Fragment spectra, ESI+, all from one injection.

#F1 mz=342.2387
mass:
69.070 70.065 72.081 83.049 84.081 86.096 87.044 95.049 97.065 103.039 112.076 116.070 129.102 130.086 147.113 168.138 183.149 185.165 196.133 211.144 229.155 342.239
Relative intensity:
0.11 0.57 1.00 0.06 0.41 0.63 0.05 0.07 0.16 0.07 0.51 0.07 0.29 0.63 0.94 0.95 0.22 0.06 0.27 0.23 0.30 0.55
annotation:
[C5H9+] [C4H8N+] [C4H10N+] - [C5H10N+] [C5H12N+] - - - - [C6H10NO+] [C5H10NO2+] [C6H13N2O+] [C6H12NO2+] [C6H15N2O2+] [C10H18NO+] - [C10H21N2O+] [C11H18NO2+] - [C11H21N2O3+] [C17H32N3O4+ precursor]
Result: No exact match. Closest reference: leucylvalyllysine, CC(C)CC(N)C(=O)NC(C(=O)NC(CCCCN)C(=O)O)C(C)C ([M+H]+ 359.2653), shifted by -17.0265 (-H3N). That gives C17H32N3O4+. Treat the relationship as a lead only. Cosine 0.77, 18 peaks. Elutes at 2.0 min.

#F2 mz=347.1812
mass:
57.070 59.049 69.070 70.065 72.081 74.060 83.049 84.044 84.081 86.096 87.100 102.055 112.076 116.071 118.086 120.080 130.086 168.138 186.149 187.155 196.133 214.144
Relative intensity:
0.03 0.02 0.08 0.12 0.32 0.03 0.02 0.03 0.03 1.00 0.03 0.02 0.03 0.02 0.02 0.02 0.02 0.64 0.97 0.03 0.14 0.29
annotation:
- - [C5H9+] [C4H8N+] [C4H10N+] - - - - [C5H12N+] - - - - - - - [C10H18NO+] [C10H20NO2+] - [C11H18NO2+] [C11H20NO3+]
Result: C15H27N2O7+; most likely C15H26N2O7 as [M+H]+. No structure assigned. Elutes at 1.9 min.

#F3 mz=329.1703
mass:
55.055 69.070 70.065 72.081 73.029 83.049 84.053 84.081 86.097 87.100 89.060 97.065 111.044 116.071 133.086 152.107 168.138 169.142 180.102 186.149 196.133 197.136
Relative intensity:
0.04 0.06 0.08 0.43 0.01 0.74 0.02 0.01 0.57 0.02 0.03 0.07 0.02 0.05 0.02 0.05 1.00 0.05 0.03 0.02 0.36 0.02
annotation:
[C4H7+] [C5H9+] [C4H8N+] [C4H10N+] - [C5H7O+] - - [C5H12N+] - - [C6H9O+] - [C5H10NO2+] - [C9H14NO+] [C10H18NO+] - - - [C11H18NO2+] -
Result: C15H25N2O6+; most likely C15H24N2O6 as [M+H]+. No structure assigned. Elutes at 2.4 min.

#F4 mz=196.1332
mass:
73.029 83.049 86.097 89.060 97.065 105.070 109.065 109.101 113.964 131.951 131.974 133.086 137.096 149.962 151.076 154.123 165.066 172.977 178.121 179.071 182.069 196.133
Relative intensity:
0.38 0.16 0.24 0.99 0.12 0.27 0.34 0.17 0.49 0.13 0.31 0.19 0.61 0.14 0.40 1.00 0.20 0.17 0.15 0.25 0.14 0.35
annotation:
[C3H5O2+] [C5H7O+] [C5H12N+] - [C6H9O+] [C8H9+] [C7H9O+] [C8H13+] - - - - [C9H13O+] - [C9H11O2+] [C9H16NO+] - - - - - [C11H18NO2+ precursor]
Result: Composition C11H18NO2+; not identified further. Elutes at 2.1 min.

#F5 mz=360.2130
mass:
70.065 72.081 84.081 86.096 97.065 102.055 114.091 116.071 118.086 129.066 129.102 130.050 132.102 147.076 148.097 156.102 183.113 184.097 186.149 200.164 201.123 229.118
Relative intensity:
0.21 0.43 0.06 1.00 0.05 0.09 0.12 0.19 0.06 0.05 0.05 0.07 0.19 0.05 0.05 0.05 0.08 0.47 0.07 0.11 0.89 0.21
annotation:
[C4H8N+] [C4H10N+] [C5H10N+] [C5H12N+] [C6H9O+] [C4H8NO2+] [C6H12NO+] [C5H10NO2+] [C5H12NO2+] [C5H9N2O2+] [C6H13N2O+] [C5H8NO3+] [C6H14NO2+] [C5H11N2O3+] [C6H14NO3+] [C8H14NO2+] [C9H15N2O2+] [C9H14NO3+] [C10H20NO2+] [C11H22NO2+] [C9H17N2O3+] [C10H17N2O4+]
Result: C16H30N3O6+; most likely C16H29N3O6 as [M+H]+. No structure assigned. Elutes at 2.1 min.

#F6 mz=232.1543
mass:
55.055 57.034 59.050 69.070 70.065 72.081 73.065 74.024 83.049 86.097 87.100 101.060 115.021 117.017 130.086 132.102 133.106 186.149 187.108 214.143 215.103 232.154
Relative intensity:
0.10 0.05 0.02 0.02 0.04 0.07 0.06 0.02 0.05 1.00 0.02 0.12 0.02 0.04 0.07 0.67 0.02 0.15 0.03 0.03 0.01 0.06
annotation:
[C4H7+] [C3H5O+] - - - [C4H10N+] [C4H9O+] - [C5H7O+] [C5H12N+] - [C5H9O2+] - - [C6H12NO2+] [C6H14NO2+] - [C10H20NO2+] - - - [C11H22NO4+ precursor]
Result: Composition C11H22NO4+; not identified further. Class: Carboxylic acids and derivatives. Elutes at 2.1 min.

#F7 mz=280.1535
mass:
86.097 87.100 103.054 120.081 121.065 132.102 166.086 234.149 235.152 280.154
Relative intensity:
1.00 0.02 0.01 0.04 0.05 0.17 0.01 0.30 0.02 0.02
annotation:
[C5H12N+] - - - [C8H9O+] [C6H14NO2+] - [C14H20NO2+] - [C15H22NO4+ precursor]
Result: Composition C15H22NO4+; not identified further. Class: Carboxylic acids and derivatives. Elutes at 3.0 min.

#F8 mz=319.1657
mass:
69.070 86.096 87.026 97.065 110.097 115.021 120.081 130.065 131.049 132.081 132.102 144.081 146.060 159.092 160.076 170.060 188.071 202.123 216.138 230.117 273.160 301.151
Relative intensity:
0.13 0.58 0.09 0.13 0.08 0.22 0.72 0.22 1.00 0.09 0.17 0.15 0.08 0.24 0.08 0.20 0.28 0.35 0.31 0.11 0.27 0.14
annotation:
[C5H9+] [C5H12N+] - [C6H9O+] [C7H12N+] - [C8H10N+] [C9H8N+] [C9H7O+] [C9H10N+] [C6H14NO2+] [C10H10N+] [C9H8NO+] [C10H11N2+] [C10H10NO+] [C11H8NO+] [C11H10NO2+] [C13H16NO+] [C14H18NO+] [C14H16NO2+] [C16H21N2O2+] -
Result: C17H23N2O4+; most likely C17H22N2O4 as [M+H]+. No structure assigned. Elutes at 2.8 min.

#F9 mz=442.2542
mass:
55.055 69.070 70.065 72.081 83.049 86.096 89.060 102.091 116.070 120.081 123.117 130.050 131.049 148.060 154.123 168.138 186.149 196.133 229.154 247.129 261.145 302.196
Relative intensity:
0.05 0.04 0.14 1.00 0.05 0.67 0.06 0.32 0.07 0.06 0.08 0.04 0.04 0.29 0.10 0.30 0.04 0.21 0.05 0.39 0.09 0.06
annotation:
[C4H7+] [C5H9+] [C4H8N+] [C4H10N+] [C5H7O+] [C5H12N+] [C4H9O2+] [C5H12NO+] [C5H10NO2+] [C8H10N+] [C9H15+] [C5H8NO3+] [C9H7O+] [C5H10NO4+] [C9H16NO+] [C10H18NO+] [C10H20NO2+] [C11H18NO2+] [C11H21N2O3+] [C10H19N2O5+] [C11H21N2O5+] [C15H28NO5+]
Result: C21H36N3O7+; most likely C21H35N3O7 as [M+H]+. No structure assigned. Elutes at 2.6 min.

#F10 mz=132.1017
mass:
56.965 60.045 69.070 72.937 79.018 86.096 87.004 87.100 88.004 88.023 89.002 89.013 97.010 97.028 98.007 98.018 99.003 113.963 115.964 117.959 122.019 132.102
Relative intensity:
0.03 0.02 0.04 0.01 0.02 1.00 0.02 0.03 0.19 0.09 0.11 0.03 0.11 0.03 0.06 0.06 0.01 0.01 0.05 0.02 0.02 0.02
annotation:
- - [C5H9+] - - [C5H12N+] - - - - - - - - - - - - - - - [C6H14NO2+ precursor]
Result: C6H14NO2+; most likely C6H13NO2 as [M+H]+. No structure assigned. Class: Carboxylic acids and derivatives. Elutes at 3.4 min.
Chance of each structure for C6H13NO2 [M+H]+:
0.13 Leucine, CC(C)CC(N)C(=O)O
0.06 Isoleucine, CCC(C)C(N)C(=O)O
0.04 Norleucine, CCCCC(N)C(=O)O
0.77 something else

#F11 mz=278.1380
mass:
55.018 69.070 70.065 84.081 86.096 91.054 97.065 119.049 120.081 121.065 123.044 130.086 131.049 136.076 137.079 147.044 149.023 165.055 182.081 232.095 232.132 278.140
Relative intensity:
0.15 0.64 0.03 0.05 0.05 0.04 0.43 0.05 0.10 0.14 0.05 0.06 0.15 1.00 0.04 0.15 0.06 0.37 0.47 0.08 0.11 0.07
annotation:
[C3H3O+] [C5H9+] - [C5H10N+] [C5H12N+] - [C6H9O+] [C8H7O+] [C8H10N+] [C8H9O+] [C7H7O2+] [C6H12NO2+] [C9H7O+] [C8H10NO+] - [C9H7O2+] [C8H5O3+] [C9H9O3+] [C9H12NO3+] - [C14H18NO2+] [C15H20NO4+ precursor]
Result: C15H20NO4+; most likely C15H19NO4 as [M+H]+. No structure assigned. Class: Carboxylic acids and derivatives. Elutes at 2.4 min.
Chance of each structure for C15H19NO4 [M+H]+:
0.10 CCCC=CC(=O)NC(Cc1ccc(O)cc1)C(=O)O (in silico)
0.90 something else

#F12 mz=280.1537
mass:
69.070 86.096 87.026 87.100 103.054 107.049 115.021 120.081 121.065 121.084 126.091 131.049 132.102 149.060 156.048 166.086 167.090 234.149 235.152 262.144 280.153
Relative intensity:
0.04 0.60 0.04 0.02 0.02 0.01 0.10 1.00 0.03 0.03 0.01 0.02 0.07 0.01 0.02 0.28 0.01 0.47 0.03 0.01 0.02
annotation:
- [C5H12N+] - - - - - [C8H10N+] - - - - [C6H14NO2+] - - [C9H12NO2+] - [C14H20NO2+] - - [C15H22NO4+ precursor]
Result: Composition C15H22NO4+; not identified further. Class: Carboxylic acids and derivatives. Elutes at 2.8 min.

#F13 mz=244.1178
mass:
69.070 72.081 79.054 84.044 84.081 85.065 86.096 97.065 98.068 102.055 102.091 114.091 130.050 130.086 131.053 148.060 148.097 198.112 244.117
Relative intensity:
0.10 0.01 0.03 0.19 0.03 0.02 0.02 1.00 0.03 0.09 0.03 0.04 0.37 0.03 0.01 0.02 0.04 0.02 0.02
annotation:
[C5H9+] - - [C4H6NO+] - - - [C6H9O+] - [C4H8NO2+] - [C6H12NO+] [C5H8NO3+] - - - [C6H14NO3+] - [C11H18NO5+ precursor]
Result: C11H18NO5+; most likely C11H17NO5 as [M+H]+. No structure assigned. Class: Carboxylic acids and derivatives. Elutes at 2.0 min.

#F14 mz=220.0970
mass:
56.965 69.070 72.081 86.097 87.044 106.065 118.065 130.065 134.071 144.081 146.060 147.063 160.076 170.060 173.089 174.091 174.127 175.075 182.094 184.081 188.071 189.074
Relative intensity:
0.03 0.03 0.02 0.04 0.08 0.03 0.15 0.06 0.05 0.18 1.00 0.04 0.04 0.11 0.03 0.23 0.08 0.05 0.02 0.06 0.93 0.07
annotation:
- - - - [C4H7O2+] - [C8H8N+] [C9H8N+] - [C10H10N+] [C9H8NO+] - [C10H10NO+] [C11H8NO+] - [C11H12NO+] - [C11H11O2+] - - [C11H10NO2+] -
Result: Composition C12H14NO3+; not identified further. Class: Indoles and derivatives. Elutes at 2.6 min.

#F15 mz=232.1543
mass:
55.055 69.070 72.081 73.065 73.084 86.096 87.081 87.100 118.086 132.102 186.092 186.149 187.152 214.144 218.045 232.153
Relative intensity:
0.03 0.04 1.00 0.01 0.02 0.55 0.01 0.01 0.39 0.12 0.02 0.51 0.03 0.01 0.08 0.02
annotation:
[C4H7+] [C5H9+] [C4H10N+] - - [C5H12N+] - - [C5H12NO2+] [C6H14NO2+] - [C10H20NO2+] - [C11H20NO3+] - [C11H22NO4+ precursor]
Result: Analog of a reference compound (CCCC(NC(=O)CC)C(=O)O); mass difference +58.0419, +C3H6O. Likely C11H21NO4, observed as [M+H]+. The link is tentative. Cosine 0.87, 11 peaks. Elutes at 2.6 min.

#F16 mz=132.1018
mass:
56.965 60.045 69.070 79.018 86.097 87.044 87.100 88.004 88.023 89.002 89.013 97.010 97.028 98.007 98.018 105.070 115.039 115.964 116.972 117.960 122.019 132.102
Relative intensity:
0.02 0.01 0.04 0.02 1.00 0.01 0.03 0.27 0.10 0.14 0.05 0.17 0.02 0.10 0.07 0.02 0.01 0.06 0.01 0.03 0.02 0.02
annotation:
- - [C5H9+] - [C5H12N+] - - - - - - - - - - - - - - - - [C6H14NO2+ precursor]
Result: C6H14NO2+; most likely C6H13NO2 as [M+H]+. No structure assigned. Class: Carboxylic acids and derivatives. Elutes at 3.6 min.
Chance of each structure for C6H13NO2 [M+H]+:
0.13 Leucine, CC(C)CC(N)C(=O)O
0.06 Isoleucine, CCC(C)C(N)C(=O)O
0.04 Norleucine, CCCCC(N)C(=O)O
0.77 something else

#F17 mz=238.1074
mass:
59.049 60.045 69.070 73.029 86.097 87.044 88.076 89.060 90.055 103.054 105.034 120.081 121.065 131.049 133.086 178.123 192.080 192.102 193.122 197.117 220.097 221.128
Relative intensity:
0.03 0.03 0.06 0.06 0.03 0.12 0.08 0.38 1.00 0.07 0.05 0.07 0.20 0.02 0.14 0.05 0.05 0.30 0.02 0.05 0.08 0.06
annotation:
- - [C5H9+] [C3H5O2+] - [C4H7O2+] [C4H10NO+] [C4H9O2+] [C3H8NO2+] [C8H7+] [C7H5O+] [C8H10N+] [C8H9O+] - [C6H13O3+] - - [C11H14NO2+] - - [C12H14NO3+] -
Result: C12H16NO4+; most likely C12H15NO4 as [M+H]+. No structure assigned. Class: Carboxylic acids and derivatives. Elutes at 2.2 min.

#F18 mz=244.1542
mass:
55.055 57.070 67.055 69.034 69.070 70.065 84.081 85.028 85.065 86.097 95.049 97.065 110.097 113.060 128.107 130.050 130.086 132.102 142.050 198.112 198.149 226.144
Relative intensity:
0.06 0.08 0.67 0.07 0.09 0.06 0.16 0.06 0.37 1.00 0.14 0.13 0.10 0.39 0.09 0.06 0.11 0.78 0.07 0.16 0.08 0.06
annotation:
[C4H7+] [C4H9+] [C5H7+] [C4H5O+] [C5H9+] [C4H8N+] [C5H10N+] [C4H5O2+] [C5H9O+] [C5H12N+] [C6H7O+] [C6H9O+] [C7H12N+] [C6H9O2+] [C7H14NO+] [C5H8NO3+] [C6H12NO2+] [C6H14NO2+] [C6H8NO3+] [C10H16NO3+] [C11H20NO2+] [C12H20NO3+]
Result: Composition C12H22NO4+; not identified further. Class: Carboxylic acids and derivatives. Elutes at 2.2 min.

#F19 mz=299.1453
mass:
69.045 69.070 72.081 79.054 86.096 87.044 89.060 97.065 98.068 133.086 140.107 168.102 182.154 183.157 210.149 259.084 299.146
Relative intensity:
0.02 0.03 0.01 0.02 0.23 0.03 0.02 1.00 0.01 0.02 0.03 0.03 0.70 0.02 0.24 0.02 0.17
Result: Unknown. Elutes at 2.9 min.

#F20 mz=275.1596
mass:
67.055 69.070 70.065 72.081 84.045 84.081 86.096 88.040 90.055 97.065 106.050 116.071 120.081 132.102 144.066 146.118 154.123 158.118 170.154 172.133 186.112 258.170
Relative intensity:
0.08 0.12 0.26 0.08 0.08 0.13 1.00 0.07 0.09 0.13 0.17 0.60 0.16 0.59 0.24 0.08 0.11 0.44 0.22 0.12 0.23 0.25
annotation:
[C5H7+] [C5H9+] [C4H8N+] [C4H10N+] [C4H6NO+] [C5H10N+] [C5H12N+] [C3H6NO2+] [C3H8NO2+] [C6H9O+] [C3H8NO3+] [C5H10NO2+] [C8H10N+] [C6H14NO2+] [C6H10NO3+] [C7H16NO2+] [C9H16NO+] [C8H16NO2+] [C10H20NO+] [C9H18NO2+] [C9H16NO3+] -
Result: C12H23N2O5+; most likely C12H22N2O5 as [M+H]+. No structure assigned. Elutes at 1.9 min.

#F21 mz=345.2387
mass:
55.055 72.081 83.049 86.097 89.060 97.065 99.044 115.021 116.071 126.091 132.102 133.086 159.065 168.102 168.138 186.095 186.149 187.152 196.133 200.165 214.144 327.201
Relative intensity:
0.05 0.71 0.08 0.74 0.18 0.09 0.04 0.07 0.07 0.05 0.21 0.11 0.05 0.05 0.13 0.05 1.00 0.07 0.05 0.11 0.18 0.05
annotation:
[C4H7+] [C4H10N+] [C5H7O+] [C5H12N+] - [C6H9O+] - - [C5H10NO2+] [C7H12NO+] [C6H14NO2+] - [C7H11O4+] [C9H14NO2+] [C10H18NO+] - [C10H20NO2+] - [C11H18NO2+] [C11H22NO2+] [C11H20NO3+] -
Result: C17H33N2O5+; most likely C17H32N2O5 as [M+H]+. No structure assigned. Class: Carboxylic acids and derivatives. Elutes at 2.9 min.

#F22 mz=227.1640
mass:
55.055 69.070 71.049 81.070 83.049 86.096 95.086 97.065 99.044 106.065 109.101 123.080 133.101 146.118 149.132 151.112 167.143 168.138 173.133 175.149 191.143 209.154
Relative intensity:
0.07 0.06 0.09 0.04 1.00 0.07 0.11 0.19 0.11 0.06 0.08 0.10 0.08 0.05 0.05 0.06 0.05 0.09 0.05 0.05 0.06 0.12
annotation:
[C4H7+] [C5H9+] [C4H7O+] [C6H9+] [C5H7O+] - [C7H11+] [C6H9O+] [C5H7O2+] - [C8H13+] [C8H11O+] [C10H13+] - [C11H17+] [C10H15O+] [C11H19O+] - [C13H17+] - [C13H19O+] [C13H21O2+]
Result: Composition C13H23O3+; not identified further. Elutes at 3.2 min.

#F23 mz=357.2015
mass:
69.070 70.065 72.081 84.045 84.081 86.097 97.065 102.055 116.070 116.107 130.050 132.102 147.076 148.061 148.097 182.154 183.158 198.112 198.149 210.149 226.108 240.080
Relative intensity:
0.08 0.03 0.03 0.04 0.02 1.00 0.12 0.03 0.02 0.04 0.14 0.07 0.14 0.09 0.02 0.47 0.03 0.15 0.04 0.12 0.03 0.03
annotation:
[C5H9+] - - - - [C5H12N+] [C6H9O+] - - - [C5H8NO3+] [C6H14NO2+] [C5H11N2O3+] [C5H10NO4+] - [C11H20NO+] - [C10H16NO3+] - [C12H20NO2+] - -
Result: C17H29N2O6+; most likely C17H28N2O6 as [M+H]+. No structure assigned. Class: Carboxylic acids and derivatives. Elutes at 2.6 min.

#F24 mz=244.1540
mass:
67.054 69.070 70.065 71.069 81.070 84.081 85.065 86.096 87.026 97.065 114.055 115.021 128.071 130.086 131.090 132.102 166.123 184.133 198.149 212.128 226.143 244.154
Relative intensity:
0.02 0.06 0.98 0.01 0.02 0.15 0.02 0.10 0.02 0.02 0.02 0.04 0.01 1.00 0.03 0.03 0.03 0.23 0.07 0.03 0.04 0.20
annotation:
- [C5H9+] [C4H8N+] - - [C5H10N+] - [C5H12N+] - - - - - [C6H12NO2+] - - - [C10H18NO2+] [C11H20NO2+] - - [C12H22NO4+ precursor]
Result: Composition C12H22NO4+; not identified further. Class: Carboxylic acids and derivatives. Elutes at 2.5 min.

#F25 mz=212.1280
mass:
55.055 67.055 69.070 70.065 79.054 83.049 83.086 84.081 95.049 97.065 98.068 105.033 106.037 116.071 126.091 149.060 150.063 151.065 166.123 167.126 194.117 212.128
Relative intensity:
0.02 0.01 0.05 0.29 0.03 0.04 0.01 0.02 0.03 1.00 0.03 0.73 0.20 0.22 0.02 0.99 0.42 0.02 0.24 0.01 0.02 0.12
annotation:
- - [C5H9+] [C4H8N+] - [C5H7O+] - - - [C6H9O+] - [C7H5O+] - [C5H10NO2+] - [C9H9O2+] - - [C10H16NO+] - - [C11H18NO3+ precursor]
Result: C11H18NO3+; most likely C11H17NO3 as [M+H]+. No structure assigned. Class: Carboxylic acids and derivatives. Elutes at 2.5 min.

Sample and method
Source given for the study: environmental samples
MS platform: Q Exactive
Preparation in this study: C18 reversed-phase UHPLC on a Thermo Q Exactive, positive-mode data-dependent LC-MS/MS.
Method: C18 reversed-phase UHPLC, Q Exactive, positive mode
Project: EMP 500 Metabolomics
MassIVE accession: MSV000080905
